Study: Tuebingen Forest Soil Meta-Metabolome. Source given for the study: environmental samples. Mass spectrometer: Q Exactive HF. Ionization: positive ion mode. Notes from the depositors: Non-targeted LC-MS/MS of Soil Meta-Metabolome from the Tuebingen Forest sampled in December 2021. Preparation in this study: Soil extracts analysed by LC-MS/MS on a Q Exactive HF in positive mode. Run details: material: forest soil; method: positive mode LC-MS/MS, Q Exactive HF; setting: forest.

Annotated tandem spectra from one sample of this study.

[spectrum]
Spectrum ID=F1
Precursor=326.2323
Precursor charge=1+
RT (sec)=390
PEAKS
  74.0969(40) [C4H12N+]
  81.0704(22) [C6H9+]
  93.0702(28) [C7H9+]
  95.0858(22) [C7H11+]
  107.0493(24) [C7H7O+]
  107.0857(24) [C8H11+]
  109.1012(20) [C8H13+]
  120.0558(24)
  133.0649(20) [C9H9O+]
  133.1012(21)
  137.0596(100) [C8H9O2+]
  138.0630(20)
  161.0597(20) [C10H9O2+]
  163.0752(34) [C10H11O2+]
  201.0908(52)
  207.0644(23)
  265.1581(31)
  283.1690(37)
Result: Ion formula C18H32NO4+; adduct and structure open.

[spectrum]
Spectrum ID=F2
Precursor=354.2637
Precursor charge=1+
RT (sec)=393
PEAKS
  57.0706(6) [C4H9+]
  74.0970(58)
  81.0702(4) [C6H9+]
  93.0703(4) [C7H9+]
  95.0860(5) [C7H11+]
  107.0493(4) [C7H7O+]
  107.0859(5) [C8H11+]
  109.0650(4)
  109.1017(3)
  137.0597(100) [C8H9O2+]
  143.0493(4)
  147.0807(4)
  149.0956(3)
  151.0389(31) [C8H7O3+]
  175.0753(9) [C11H11O2+]
  203.0701(5)
  216.9661(5)
  327.1225(7)
Result: Ion formula C20H36NO4+; adduct and structure open.

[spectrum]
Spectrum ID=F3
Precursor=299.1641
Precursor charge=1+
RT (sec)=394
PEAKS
  59.0498(80) [C3H7O+]
  81.0704(17) [C6H9+]
  95.0860(16) [C7H11+]
  107.0858(20) [C8H11+]
  109.1014(17) [C8H13+]
  131.0854(18)
  133.1013(19)
  137.0598(17) [C8H9O2+]
  145.1011(25)
  157.1013(16) [C12H13+]
  195.1169(34) [C15H15+]
  213.1273(17) [C15H17O+ (loss of C4H6O2)]
  223.1116(74) [C16H15O+ (loss of C3H8O2)]
  253.1581(19)
  255.1735(21)
  281.1533(100) [C19H21O2+ (loss of H2O)]
  282.1570(23)
  299.1633(62) [precursor]
Result: Ion formula C19H23O3+; adduct and structure open.

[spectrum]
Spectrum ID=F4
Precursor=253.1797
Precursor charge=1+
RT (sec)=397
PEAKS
  57.0706(21) [C4H9+]
  67.0549(30) [C5H7+]
  71.0498(19) [C4H7O+]
  81.0704(35) [C6H9+]
  85.0653(100) [C5H9O+]
  93.0703(22) [C7H9+]
  95.0860(48) [C7H11+]
  105.0702(30) [C8H9+]
  107.0858(74) [C8H11+]
  113.0600(30) [C6H9O2+]
  119.0856(35) [C9H11+]
  121.1013(24)
  133.1012(26)
  143.0855(19)
  157.1012(24) [C12H13+ (loss of C3H12O3)]
  159.1169(46)
  173.1325(21) [C13H17+ (loss of C2H8O3)]
  199.1479(23) [C15H19+ (loss of 3 H2O)]
Result: Ion formula C15H25O3+; adduct and structure open.

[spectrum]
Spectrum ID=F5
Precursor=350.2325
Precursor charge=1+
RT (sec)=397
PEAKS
  57.0706(9) [C4H9+]
  74.0970(100)
  81.0704(11) [C6H9+]
  93.0703(11) [C7H9+]
  95.0860(13) [C7H11+]
  107.0859(17) [C8H11+]
  109.1014(11) [C8H13+]
  119.0859(9) [C9H11+]
  121.1013(12)
  123.0808(8)
  133.1011(10)
  137.0598(9) [C8H9O2+]
  145.1012(9)
  149.0964(11)
  159.1171(8)
  163.1118(15) [C11H15O+]
  167.1067(9) [C10H15O2+]
  184.1335(10) [C10H18NO2+]
Result: Ion formula C20H32NO4+; adduct and structure open.

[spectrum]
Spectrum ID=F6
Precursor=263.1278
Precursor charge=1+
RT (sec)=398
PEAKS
  81.0704(17) [C6H9+]
  93.0704(19) [C7H9+]
  95.0861(14) [C7H11+]
  107.0860(15) [C8H11+]
  119.0858(13) [C9H11+]
  131.0856(12)
  157.1013(13) [C12H13+]
  159.1169(14)
  165.0549(16) [C9H9O3+ (loss of C6H10O)]
  175.1121(12) [C12H15O+ (loss of C3H4O3)]
  177.1274(14)
  189.0546(14) [C11H9O3+ (loss of C4H10O)]
  217.1219(16) [C14H17O2+ (loss of CH2O2)]
  219.1380(19)
  227.1067(21) [C15H15O2+ (loss of 2 H2O)]
  245.1173(83) [C15H17O3+ (loss of H2O)]
  246.1211(15)
  263.1280(100) [precursor]
Result: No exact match. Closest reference: parthenolide, C=C1C(=O)OC2C1CCC(C)=CCCC1(C)OC21 ([M+H]+ 249.1485), shifted by +13.9793 (+O -H2). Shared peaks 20, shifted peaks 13. That gives C15H18O4 ([M+H]+). The formula is firmer than the structure.

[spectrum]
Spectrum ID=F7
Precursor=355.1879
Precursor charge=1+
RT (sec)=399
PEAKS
  71.0497(4)
  74.0970(27)
  81.0704(5) [C6H9+]
  93.0704(5) [C7H9+]
  95.0860(6) [C7H11+]
  97.0652(5) [C6H9O+]
  107.0856(4) [C8H11+]
  109.1015(4)
  119.0857(4)
  121.1013(4)
  137.0597(100) [C8H9O2+]
  138.0632(8)
  143.0494(4)
  151.0389(32) [C8H7O3+]
  175.0754(9) [C11H11O2+]
  203.0698(5) [C12H11O3+]
  327.1225(6)
  355.1880(94) [precursor]
Result: Ion C20H28NaO4+, likely [M+Na]+ of C20H28O4; structure open.

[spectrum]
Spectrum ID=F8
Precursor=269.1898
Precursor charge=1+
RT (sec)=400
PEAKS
  67.0549(9) [C5H7+]
  81.0704(12) [C6H9+]
  95.0859(19) [C7H11+]
  107.0494(13) [C7H7O+]
  107.0857(11) [C8H11+]
  109.1014(29) [C8H13+]
  119.0856(9) [C9H11+]
  121.0652(23) [C8H9O+]
  133.1011(32)
  145.1012(11)
  147.0804(62)
  149.0960(13)
  161.0960(17) [C11H13O+]
  163.1116(100) [C11H15O+]
  164.1152(13)
  173.0959(10) [C12H13O+ (loss of C7H12)]
  187.1115(13) [C13H15O+ (loss of C6H10)]
  269.1896(24) [precursor]
Result: Ion formula C19H25O+; adduct and structure open.
